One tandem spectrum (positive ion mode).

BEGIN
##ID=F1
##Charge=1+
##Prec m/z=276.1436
60.0448 [12] "C2H6NO+"
69.0340 [12] "C4H5O+"
70.0655 [9] "C4H8N+"
72.0810 [17] "C4H10N+"
84.0445 [37] "C4H6NO+ (C7H13N4NaO lost)"
84.0809 [85] "C5H10N+ (C6H9N4NaO2 lost)"
86.0966 [100] "C5H12N+ (C6H7N4NaO2 lost)"
88.0394 [31] "C3H6NO2+ (C8H13N4Na lost)"
97.0285 [14] "C5H5O2+ (C6H14N5Na lost)"
102.0369 [12]
102.0550 [9] "C4H8NO2+ (C7H11N4Na lost)"
112.0392 [7] "C5H6NO2+ (C6H13N4Na lost)"
117.0659 [14] "C4H9N2O2+ (C7H10N3Na lost)"
127.0390 [13] "C7H6NNa+•"
128.1068 [9] "C7H14NO+ (C4H5N4NaO lost)"
129.0659 [8] "C5H9N2O2+ (C6H10N3Na lost)"
129.1022 [49] "C6H13N2O+ (C5H6N3NaO lost)"
130.0499 [36] "C6H7N2Na+•"
130.0862 [10] "C6H12NO2+ (C5H7N4Na lost)"
132.1020 [67] "C6H14NO2+ (C5H5N4Na lost)"
143.0575 [18] "C7H8N2Na+ (C4H11N3O2 lost)"
143.1180 [27] "C7H15N2O+ (C4H4N3NaO lost)"
145.0604 [14]
147.0765 [31]
147.1125 [12] "C6H15N2O2+ (C5H4N3Na lost)"
159.0763 [22] "C7H10N3Na+•"
161.0686 [11] "C7H10N2NaO+ (C4H9N3O lost)"
173.1282 [19] "C8H17N2O2+ (C3H2N3Na lost)"
189.1237 [11]
212.1280 [21]
230.1389 [79]
241.0822 [10]
248.1487 [13] "C10H19N5NaO+ (CO lost)"
258.1081 [10]
258.1324 [68] "C11H17N5NaO+ (H2O lost)"
276.1423 [71] "precursor"
END
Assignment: Composition C11H19N5NaO2+; not identified further. Class: Carboxylic acids and derivatives. This ion alone may not settle the call. Estimated probability 0.94. It comes off at 46 s.

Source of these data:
Sample origin: Bacteroides thetaiotaomicron
MS platform: Q Exactive
Preparation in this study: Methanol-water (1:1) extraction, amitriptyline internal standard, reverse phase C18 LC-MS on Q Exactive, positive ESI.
Run details: material: culture supernatant; method: C18 reverse phase, positive ESI, Q Exactive; dose: 100 uL; strain: VPI-5482; treatment: none (BHI only); extract: methanol-water (1:1); setting: anaerobic; time: 0 h; medium: diluted BHI
Study: Bacteroides thetaiotaomicron
